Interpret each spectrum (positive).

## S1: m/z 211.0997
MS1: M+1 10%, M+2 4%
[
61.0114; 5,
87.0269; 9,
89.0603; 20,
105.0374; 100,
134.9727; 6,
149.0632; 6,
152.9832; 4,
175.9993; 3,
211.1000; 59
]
Likely formula C8H18O4S ([M+H]+, ion C8H19O4S+). Confidence 0.96. Retention time: 551 s. Collision energy 30.
Candidates for C8H18O4S [M+H]+, with the chance of each: 0.39 2-[2-[2-(2-hydroxyethylsulfanyl)ethoxy]ethoxy]ethanol, OCCOCCOCCSCCO | 0.06 [O-]CC[S+](CCO)CCOCCO (in silico) | 0.55 none of these
Fragment ions: 61.0114 C2H5S+ loss of C6H14O4 | 87.0269 C4H7S+ loss of C4H12O4 | 89.0603 C4H9O2+ loss of C4H10O2S | 105.0374 C4H9OS+ loss of C4H10O3 | 149.0632 C6H13O2S+ loss of C2H6O2 | 211.1000 precursor

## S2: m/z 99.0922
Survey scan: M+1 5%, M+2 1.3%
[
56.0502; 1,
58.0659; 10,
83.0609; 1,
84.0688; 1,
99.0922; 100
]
Ion formula C5H11N2+; adduct and structure open. Confidence 0.94. Retention time: 534 s. Collision energy 30.
Fragment ions: 56.0502 C3H6N+ loss of C2H5N | 58.0659 C3H8N+ loss of C2H3N | 83.0609 C4H7N2+ loss of CH4 | 99.0922 precursor

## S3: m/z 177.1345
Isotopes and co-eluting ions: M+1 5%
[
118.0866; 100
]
Ion formula C6H17N4O2+; adduct and structure open. Confidence 0.97. Retention time: 549 s. Collision energy 30.
Fragment ions: 118.0866 C5H12NO2+ loss of CH5N3

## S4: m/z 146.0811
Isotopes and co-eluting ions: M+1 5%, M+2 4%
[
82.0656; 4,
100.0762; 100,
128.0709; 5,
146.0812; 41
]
Likely formula C6H11NO3 ([M+H]+, ion C6H12NO3+). Class: Carboxylic acids and derivatives. Confidence 0.97. Retention time: 600 s. Collision energy 30.
Candidates for C6H11NO3 [M+H]+, with the chance of each: 0.30 CN1CC(O)CC1C(=O)O | 0.09 O=C(O)C1CCC(O)CN1 | 0.61 none of these
Fragment ions: 100.0762 C5H10NO+ loss of CH2O2 | 128.0709 C6H10NO2+ loss of H2O | 146.0812 precursor

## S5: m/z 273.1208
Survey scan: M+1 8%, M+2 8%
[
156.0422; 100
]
Ion formula C10H22KN2O4+; adduct and structure open. Another ion of the same compound would help confirm this. Confidence 0.97. Retention time: 555 s. Collision energy 30.
Fragment ions: 156.0422 C5H11KNO2+ loss of C5H11NO2

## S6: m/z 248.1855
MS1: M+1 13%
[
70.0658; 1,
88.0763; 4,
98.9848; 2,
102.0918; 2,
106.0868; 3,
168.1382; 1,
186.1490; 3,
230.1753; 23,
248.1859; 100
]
Likely formula C12H25NO4 ([M+H]+, ion C12H26NO4+). Confidence 0.83. Retention time: 601 s. Collision energy 30.
Candidates for C12H25NO4 [M+H]+, with the chance of each: 0.19 8-[bis(2-hydroxyethyl)amino]octanoic acid, O=C(O)CCCCCCCN(CCO)CCO (in silico) | 0.81 none of these
Fragment ions: 88.0763 C4H10NO+ loss of C8H16O3 | 102.0918 C5H12NO+ loss of C7H14O3 | 106.0868 C4H12NO2+ loss of C8H14O2 | 168.1382 C10H18NO+ loss of C2H8O3 | 186.1490 C10H20NO2+ loss of C2H6O2 | 230.1753 C12H24NO3+ loss of H2O | 248.1859 precursor

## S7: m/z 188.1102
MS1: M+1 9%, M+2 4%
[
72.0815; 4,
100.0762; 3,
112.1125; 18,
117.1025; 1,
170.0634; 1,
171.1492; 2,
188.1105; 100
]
Tentative composition C9H18NOS+. Confidence 0.76. Retention time: 550 s. Collision energy 30.
Fragment ions: 72.0815 C4H10N+ loss of C5H8OS | 100.0762 C5H10NO+ loss of C4H8S | 112.1125 C7H14N+ loss of C2H4OS | 188.1105 precursor

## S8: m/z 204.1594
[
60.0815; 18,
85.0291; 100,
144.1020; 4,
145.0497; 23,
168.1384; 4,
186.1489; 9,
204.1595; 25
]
Ion formula C10H22NO3+; adduct and structure open. Confidence 0.99. Retention time: 626 s. Collision energy 30.
Fragment ions: 60.0815 C3H10N+ loss of C7H12O3 | 85.0291 C4H5O2+ loss of C6H17NO | 144.1020 C7H14NO2+ loss of C3H8O | 168.1384 C10H18NO+ loss of 2 H2O | 186.1489 C10H20NO2+ loss of H2O | 204.1595 precursor

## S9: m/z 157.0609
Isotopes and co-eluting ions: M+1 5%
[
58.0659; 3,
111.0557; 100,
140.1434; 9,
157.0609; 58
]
Likely formula C6H8N2O3 ([M+H]+, ion C6H9N2O3+). Confidence 0.99. Retention time: 614 s. Collision energy 30.
Candidates for C6H8N2O3 [M+H]+, with the chance of each: 0.35 O=C(O)C(O)Cc1c[nH]cn1 | 0.04 2-(5-hydroxy-3-methylimidazol-4-yl)acetic acid, Cn1cnc(O)c1CC(=O)O | 0.04 2-hydroxy-2-(3-methylimidazol-4-yl)acetic acid, Cn1cncc1C(O)C(=O)O | 0.57 none of these
Fragment ions: 111.0557 C5H7N2O+ loss of CH2O2 | 157.0609 precursor

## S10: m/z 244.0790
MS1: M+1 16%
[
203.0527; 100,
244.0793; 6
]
Ion formula C8H15NNaO6+; adduct and structure open. Another ion of the same compound would help confirm this. Confidence 0.91. Retention time: 562 s. Collision energy 30.
Fragment ions: 203.0527 C6H12NaO6+ loss of C2H3N | 244.0793 precursor

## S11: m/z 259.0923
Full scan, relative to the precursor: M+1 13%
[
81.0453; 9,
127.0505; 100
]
Likely formula C10H14N2O6 ([M+H]+, ion C10H15N2O6+). Confidence 0.97. Retention time: 613 s. Collision energy 30.
Candidates for C10H14N2O6 [M+H]+, with the chance of each: 0.45 Imidazoleacetic acid riboside, O=C(O)Cc1cn(C2OC(CO)C(O)C2O)cn1 | 0.55 none of these
Fragment ions: 81.0453 C4H5N2+ loss of C6H10O6 | 127.0505 C5H7N2O2+ loss of C5H8O4

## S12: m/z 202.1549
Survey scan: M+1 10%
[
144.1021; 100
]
Ion formula C9H20N3O2+; adduct and structure open. Confidence 0.95. Retention time: 541 s. Collision energy 30.
Fragment ions: 144.1021 C7H14NO2+ loss of C2H6N2

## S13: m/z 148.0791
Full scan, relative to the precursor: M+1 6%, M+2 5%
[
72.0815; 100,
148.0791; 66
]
Ion formula C6H14NOS+; adduct and structure open. Confidence 0.99. Retention time: 628 s. Collision energy 30.
Fragment ions: 72.0815 C4H10N+ loss of C2H4OS | 148.0791 precursor

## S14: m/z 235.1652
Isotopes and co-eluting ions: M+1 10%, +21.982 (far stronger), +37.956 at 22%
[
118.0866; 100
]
Ion formula C10H23N2O4+; adduct and structure open. Class: Carboxylic acids and derivatives. Confidence 0.99. Retention time: 555 s. Collision energy 30.
Fragment ions: 118.0866 C5H12NO2+ loss of C5H11NO2

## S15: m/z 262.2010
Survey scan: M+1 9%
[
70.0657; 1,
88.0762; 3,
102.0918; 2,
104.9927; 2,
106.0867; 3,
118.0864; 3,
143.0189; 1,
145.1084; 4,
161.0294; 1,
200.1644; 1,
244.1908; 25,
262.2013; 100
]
Likely formula C13H27NO4 ([M+H]+, ion C13H28NO4+). Confidence 0.76. Retention time: 554 s. Collision energy 30.
Candidates for C13H27NO4 [M+H]+, with the chance of each: 0.16 O=C(O)CCCCCCCCN(CCO)CCO (in silico) | 0.84 none of these
Fragment ions: 88.0762 C4H10NO+ loss of C9H18O3 | 102.0918 C5H12NO+ loss of C8H16O3 | 106.0867 C4H12NO2+ loss of C9H16O2 | 118.0864 C5H12NO2+ loss of C8H16O2 | 200.1644 C11H22NO2+ loss of C2H6O2 | 244.1908 C13H26NO3+ loss of H2O | 262.2013 precursor

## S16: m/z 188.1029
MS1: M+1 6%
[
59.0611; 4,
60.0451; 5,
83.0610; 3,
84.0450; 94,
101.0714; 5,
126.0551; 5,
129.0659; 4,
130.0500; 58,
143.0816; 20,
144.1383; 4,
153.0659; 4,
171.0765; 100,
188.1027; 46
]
Likely formula C7H13N3O3 ([M+H]+, ion C7H14N3O3+). Class: Carboxylic acids and derivatives. Confidence 0.96. Retention time: 612 s. Collision energy 30.
Candidates for C7H13N3O3 [M+H]+, with the chance of each: 0.13 CC(=N)NC(=O)CCC(N)C(=O)O (in silico) | 0.05 CC(=O)NC(CCC(=N)N)C(=O)O (in silico) | 0.05 5-amino-2-(1-aminoethylideneamino)-5-oxopentanoic acid, CC(N)=NC(CCC(N)=O)C(=O)O | 0.77 none of these
Fragment ions: 59.0611 C2H7N2+ loss of C5H7NO3 | 60.0451 C2H6NO+ loss of C5H8N2O2 | 84.0450 C4H6NO+ loss of C3H8N2O2 | 101.0714 C4H9N2O+ loss of C3H5NO2 | 126.0551 C6H8NO2+ loss of CH6N2O | 130.0500 C5H8NO3+ loss of C2H6N2 | 143.0816 C6H11N2O2+ loss of CH3NO | 171.0765 C7H11N2O3+ loss of NH3 | 188.1027 precursor

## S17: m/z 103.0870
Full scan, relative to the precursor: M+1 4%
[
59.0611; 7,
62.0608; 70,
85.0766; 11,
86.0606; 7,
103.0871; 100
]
Ion formula C4H11N2O+; adduct and structure open. Class: Organonitrogen compounds. Confidence 1.00. Retention time: 537 s. Collision energy 30.
Fragment ions: 59.0611 C2H7N2+ loss of C2H4O | 62.0608 C2H8NO+ loss of C2H3N | 85.0766 C4H9N2+ loss of H2O | 86.0606 C4H8NO+ loss of NH3 | 103.0871 precursor

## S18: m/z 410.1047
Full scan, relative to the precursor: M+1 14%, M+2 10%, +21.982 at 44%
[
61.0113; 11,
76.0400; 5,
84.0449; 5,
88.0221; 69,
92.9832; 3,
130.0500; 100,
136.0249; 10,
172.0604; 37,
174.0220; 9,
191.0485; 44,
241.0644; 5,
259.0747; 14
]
Likely formula C14H23N3O7S2 ([M+H]+, ion C14H24N3O7S2+). Class: Carboxylic acids and derivatives. Confidence 0.99. Retention time: 580 s. Collision energy 30.
Candidates for C14H23N3O7S2 [M+H]+, with the chance of each: 0.21 CSCSCC(NC(=O)CCC(NC(C)=O)C(=O)O)C(=O)NCC(=O)O (in silico) | 0.08 CSCSCC(NC(=O)C(CCC(=O)O)NC(C)=O)C(=O)NCC(=O)O | 0.71 none of these
Fragment ions: 61.0113 C2H5S+ | 76.0400 C2H6NO2+ | 84.0449 C4H6NO+ | 88.0221 C3H6NS+ | 130.0500 C5H8NO3+ | 172.0604 C7H10NO4+ | 174.0220 C6H8NO3S+ | 191.0485 C6H11N2O3S+ | 241.0644 C10H13N2O3S+ loss of C4H11NO4S | 259.0747 C10H15N2O4S+ loss of C4H9NO3S

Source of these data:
Sample origin: Mus musculus
Instrument: Thermo Q Exactive HF-X Orbitrap
Study design: Liver-specific Pptc7 knockout (AAV8-Cre in Pptc7-flox mice) was compared with control vector mice under fed or 18 h fasting conditions. The study profiles liver metabolites to explore metabolic changes from Pptc7 loss. All knockout samples are fasted and all wild-type samples are fed.
Genotype: wild type
Method: HILIC positive mode
Treatment: fed (control)
Material: Liver
Extract: acetonitrile/methanol/water 4/4/2
Dataset: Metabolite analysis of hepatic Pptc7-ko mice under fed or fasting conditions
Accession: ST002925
